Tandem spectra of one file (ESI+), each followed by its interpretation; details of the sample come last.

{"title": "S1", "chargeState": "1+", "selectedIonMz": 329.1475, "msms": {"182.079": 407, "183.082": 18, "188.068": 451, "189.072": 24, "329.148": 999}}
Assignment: Likely formula C16H22N2O4 ([M+Na]+, ion C16H22N2NaO4+). Likely class: Carboxylic acids and derivatives. Observed at 202 s.
Assigned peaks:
- m/z 329.148 C16H22N2NaO4+ (precursor)
- m/z 188.068 C9H11NNaO2+
- m/z 182.079 C7H13NNaO3+
Ranked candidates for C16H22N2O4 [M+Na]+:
- Acetyl-valyl-phenylalanine, CC(=O)NC(C(=O)NC(Cc1ccccc1)C(=O)O)C(C)C: 28%
- something else: 72%

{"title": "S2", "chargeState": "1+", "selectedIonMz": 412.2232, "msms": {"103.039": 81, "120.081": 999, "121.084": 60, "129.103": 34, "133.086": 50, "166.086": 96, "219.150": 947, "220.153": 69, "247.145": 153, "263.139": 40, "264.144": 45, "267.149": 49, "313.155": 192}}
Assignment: Level 3: related to the [M+H]+ ion of Valylphenylalanine, CC(C)C(N)C(=O)NC(Cc1ccccc1)C(=O)O, with +C9H9NO (+147.0684 Da). Likely C23H29N3O4, observed as [M+H]+. The link is tentative. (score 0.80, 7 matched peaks). Observed at 204 s.
Assigned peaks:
- m/z 313.155 C18H21N2O3+ (C5H9NO lost)
- m/z 267.149 C17H19N2O+
- m/z 219.150 C13H19N2O+
- m/z 166.086 C9H12NO2+

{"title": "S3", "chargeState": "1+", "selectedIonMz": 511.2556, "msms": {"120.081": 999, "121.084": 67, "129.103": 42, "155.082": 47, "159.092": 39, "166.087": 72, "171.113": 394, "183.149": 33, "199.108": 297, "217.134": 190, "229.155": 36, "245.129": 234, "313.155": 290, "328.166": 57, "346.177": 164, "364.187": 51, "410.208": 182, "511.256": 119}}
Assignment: Likely formula C27H34N4O6 ([M+H]+, ion C27H35N4O6+). Likely class: Polypeptides. Observed at 205 s.
Assigned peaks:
- m/z 511.256 C27H35N4O6+ (precursor)
- m/z 410.208 C23H28N3O4+
- m/z 364.187 C18H26N3O5+
- m/z 346.177 C18H24N3O4+
- m/z 328.166 C18H22N3O3+
- m/z 313.155 C18H21N2O3+
- m/z 245.129 C14H17N2O2+
- m/z 217.134 C13H17N2O+
- m/z 199.108 C9H15N2O3+
- m/z 171.113 C8H15N2O2+
- m/z 166.087 C9H12NO2+
- m/z 155.082 C7H11N2O2+
Ranked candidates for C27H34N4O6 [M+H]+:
- CC(O)C(N)C(=O)N1CCCC1C(=O)NC(Cc1ccccc1)C(=O)NC(Cc1ccccc1)C(=O)O (in silico): 19%
- something else: 81%

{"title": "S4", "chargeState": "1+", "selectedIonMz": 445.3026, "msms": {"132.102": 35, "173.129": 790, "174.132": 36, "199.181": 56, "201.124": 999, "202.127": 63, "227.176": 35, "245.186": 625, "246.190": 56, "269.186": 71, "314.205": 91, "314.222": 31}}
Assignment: Likely formula C21H40N4O6 ([M+H]+, ion C21H41N4O6+). Observed at 206 s.
Assigned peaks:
- m/z 269.186 C14H25N2O3+
- m/z 245.186 C12H25N2O3+
- m/z 201.124 C9H17N2O3+
- m/z 199.181 C11H23N2O+
- m/z 173.129 C8H17N2O2+

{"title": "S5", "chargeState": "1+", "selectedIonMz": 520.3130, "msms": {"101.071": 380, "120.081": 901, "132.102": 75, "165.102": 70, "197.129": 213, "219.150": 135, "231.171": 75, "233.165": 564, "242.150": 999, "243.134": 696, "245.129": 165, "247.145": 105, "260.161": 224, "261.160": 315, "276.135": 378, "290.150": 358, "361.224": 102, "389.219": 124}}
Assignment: Likely formula C26H41N5O6 ([M+H]+, ion C26H42N5O6+). Observed at 209 s.
Assigned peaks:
- m/z 389.219 C20H29N4O4+
- m/z 361.224 C19H29N4O3+
- m/z 290.150 C15H20N3O3+
- m/z 276.135 C14H18N3O3+
- m/z 261.160 C15H21N2O2+
- m/z 260.161 C11H22N3O4+
- m/z 247.145 C14H19N2O2+
- m/z 245.129 C14H17N2O2+
- m/z 243.134 C11H19N2O4+
- m/z 242.150 C11H20N3O3+
- m/z 233.165 C14H21N2O+
- m/z 231.171 C11H23N2O3+
- m/z 219.150 C13H19N2O+
- m/z 197.129 C10H17N2O2+
- m/z 165.102 C9H13N2O+
- m/z 132.102 C6H14NO2+
- m/z 101.071 C4H9N2O+

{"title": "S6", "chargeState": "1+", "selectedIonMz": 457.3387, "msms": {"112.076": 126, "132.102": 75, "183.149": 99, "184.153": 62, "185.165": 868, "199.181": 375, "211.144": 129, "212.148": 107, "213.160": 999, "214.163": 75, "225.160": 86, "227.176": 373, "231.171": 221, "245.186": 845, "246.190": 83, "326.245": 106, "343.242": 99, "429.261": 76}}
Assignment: Likely formula C23H44N4O5 ([M+H]+, ion C23H45N4O5+). Observed at 213 s.
Assigned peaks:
- m/z 326.245 C17H32N3O3+
- m/z 245.186 C12H25N2O3+
- m/z 231.171 C11H23N2O3+
- m/z 227.176 C12H23N2O2+
- m/z 225.160 C12H21N2O2+
- m/z 213.160 C11H21N2O2+
- m/z 211.144 C11H19N2O2+
- m/z 199.181 C11H23N2O+
- m/z 185.165 C10H21N2O+
- m/z 183.149 C10H19N2O+
- m/z 132.102 C6H14NO2+
- m/z 112.076 C6H10NO+

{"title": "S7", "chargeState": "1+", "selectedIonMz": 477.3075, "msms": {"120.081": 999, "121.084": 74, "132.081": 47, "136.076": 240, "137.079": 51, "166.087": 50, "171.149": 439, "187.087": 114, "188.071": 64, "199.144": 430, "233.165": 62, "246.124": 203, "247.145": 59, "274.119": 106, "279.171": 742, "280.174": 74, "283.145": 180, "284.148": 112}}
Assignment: Likely formula C25H40N4O5 ([M+H]+, ion C25H41N4O5+). Likely class: Polypeptides. Observed at 214 s.
Assigned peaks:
- m/z 284.148 C12H20N4O4+•
- m/z 279.171 C15H23N2O3+
- m/z 274.119 C14H16N3O3+
- m/z 247.145 C14H19N2O2+
- m/z 246.124 C13H16N3O2+
- m/z 233.165 C14H21N2O+
- m/z 199.144 C10H19N2O2+
- m/z 188.071 C11H10NO2+
- m/z 187.087 C11H11N2O+
- m/z 171.149 C9H19N2O+
- m/z 166.087 C9H12NO2+
- m/z 132.081 C9H10N+

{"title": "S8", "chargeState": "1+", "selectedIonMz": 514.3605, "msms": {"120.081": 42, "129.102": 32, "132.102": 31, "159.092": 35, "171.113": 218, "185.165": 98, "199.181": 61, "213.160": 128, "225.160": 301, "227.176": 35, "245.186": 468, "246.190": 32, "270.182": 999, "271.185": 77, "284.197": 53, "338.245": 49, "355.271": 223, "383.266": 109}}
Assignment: Likely formula C25H47N5O6 ([M+H]+, ion C25H48N5O6+). Observed at 215 s.
Assigned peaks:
- m/z 383.266 C19H35N4O4+
- m/z 355.271 C18H35N4O3+
- m/z 338.245 C18H32N3O3+
- m/z 284.197 C14H26N3O3+
- m/z 270.182 C13H24N3O3+
- m/z 245.186 C12H25N2O3+
- m/z 225.160 C12H21N2O2+
- m/z 213.160 C11H21N2O2+
- m/z 199.181 C11H23N2O+
- m/z 185.165 C10H21N2O+
- m/z 171.113 C8H15N2O2+

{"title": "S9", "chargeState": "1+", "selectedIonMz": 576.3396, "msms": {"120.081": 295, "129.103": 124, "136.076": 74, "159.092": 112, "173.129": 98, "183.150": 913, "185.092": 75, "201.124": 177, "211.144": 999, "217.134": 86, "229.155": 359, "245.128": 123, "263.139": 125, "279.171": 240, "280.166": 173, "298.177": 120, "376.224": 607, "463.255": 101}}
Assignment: Likely formula C29H45N5O7 ([M+H]+, ion C29H46N5O7+). Likely class: Polypeptides. Observed at 216 s.
Assigned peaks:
- m/z 463.255 C23H35N4O6+
- m/z 376.224 C20H30N3O4+
- m/z 298.177 C14H24N3O4+
- m/z 280.166 C14H22N3O3+
- m/z 279.171 C15H23N2O3+
- m/z 263.139 C14H19N2O3+
- m/z 245.128 C14H17N2O2+
- m/z 229.155 C11H21N2O3+
- m/z 217.134 C13H17N2O+
- m/z 211.144 C11H19N2O2+
- m/z 201.124 C9H17N2O3+
- m/z 185.092 C8H13N2O3+
- m/z 183.150 C10H19N2O+
- m/z 173.129 C8H17N2O2+
- m/z 159.092 C10H11N2+
Ranked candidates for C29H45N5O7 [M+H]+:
- CCC(C)C(N)C(=O)NC(CO)C(=O)N1CCCC1C(=O)NC(CC(C)C)C(=O)NC(Cc1ccccc1)C(=O)O (in silico): 11%
- CC(C)CC(N)C(=O)NC(CO)C(=O)N1CCCC1C(=O)NC(CC(C)C)C(=O)NC(Cc1ccccc1)C(=O)O (in silico): 4%
- something else: 85%

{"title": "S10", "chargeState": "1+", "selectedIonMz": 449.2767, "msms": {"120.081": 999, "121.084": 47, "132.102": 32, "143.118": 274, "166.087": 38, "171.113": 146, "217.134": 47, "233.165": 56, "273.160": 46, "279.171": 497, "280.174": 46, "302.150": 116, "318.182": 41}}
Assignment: Likely formula C23H36N4O5 ([M+H]+, ion C23H37N4O5+). Observed at 219 s.
Assigned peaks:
- m/z 318.182 C17H24N3O3+
- m/z 302.150 C16H20N3O3+
- m/z 279.171 C15H23N2O3+
- m/z 273.160 C16H21N2O2+
- m/z 233.165 C14H21N2O+
- m/z 217.134 C13H17N2O+
- m/z 171.113 C8H15N2O2+
- m/z 143.118 C7H15N2O+

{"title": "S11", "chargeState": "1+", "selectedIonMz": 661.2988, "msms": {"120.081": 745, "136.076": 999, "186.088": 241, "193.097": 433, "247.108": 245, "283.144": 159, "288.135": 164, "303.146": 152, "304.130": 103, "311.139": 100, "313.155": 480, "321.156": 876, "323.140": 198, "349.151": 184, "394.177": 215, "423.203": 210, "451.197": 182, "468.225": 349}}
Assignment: Likely formula C34H40N6O8 ([M+H]+, ion C34H41N6O8+). Observed at 220 s.
Assigned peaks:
- m/z 468.225 C24H30N5O5+
- m/z 451.197 C24H27N4O5+
- m/z 394.177 C22H24N3O4+
- m/z 349.151 C16H21N4O5+
- m/z 323.140 C19H19N2O3+
- m/z 321.156 C15H21N4O4+
- m/z 313.155 C18H21N2O3+
- m/z 311.139 C18H19N2O3+
- m/z 304.130 C15H18N3O4+
- m/z 303.146 C15H19N4O3+
- m/z 288.135 C15H18N3O3+
- m/z 283.144 C17H19N2O2+
- m/z 247.108 C13H15N2O3+
- m/z 193.097 C10H13N2O2+
- m/z 186.088 C7H12N3O3+

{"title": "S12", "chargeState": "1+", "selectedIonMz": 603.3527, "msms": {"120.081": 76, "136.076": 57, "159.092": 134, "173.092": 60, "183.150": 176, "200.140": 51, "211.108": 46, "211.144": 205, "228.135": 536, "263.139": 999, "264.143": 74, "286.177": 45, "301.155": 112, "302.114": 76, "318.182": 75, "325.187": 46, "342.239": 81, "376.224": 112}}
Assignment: Likely formula C30H46N6O7 ([M+H]+, ion C30H47N6O7+). Likely class: Polypeptides. Observed at 229 s.
Assigned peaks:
- m/z 376.224 C20H30N3O4+
- m/z 342.239 C17H32N3O4+
- m/z 325.187 C15H25N4O4+
- m/z 318.182 C17H24N3O3+
- m/z 302.114 C15H16N3O4+
- m/z 301.155 C17H21N2O3+
- m/z 286.177 C13H24N3O4+
- m/z 263.139 C14H19N2O3+
- m/z 228.135 C10H18N3O3+
- m/z 211.144 C11H19N2O2+
- m/z 211.108 C10H15N2O3+
- m/z 200.140 C9H18N3O2+
- m/z 183.150 C10H19N2O+
- m/z 173.092 C7H13N2O3+
- m/z 159.092 C10H11N2+

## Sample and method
Organism or sample type: Rhodococcus sp. OK270
Instrument: Q Exactive
Study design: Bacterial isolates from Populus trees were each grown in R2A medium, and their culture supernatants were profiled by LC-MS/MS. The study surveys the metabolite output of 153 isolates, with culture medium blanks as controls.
Strain: Rhodococcus sp. OK270
Medium: R2A
Extract: methanol-water (1:1)
Method: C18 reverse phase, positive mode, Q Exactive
Material: culture supernatant
Title: Populus trees 153 microbial isolates
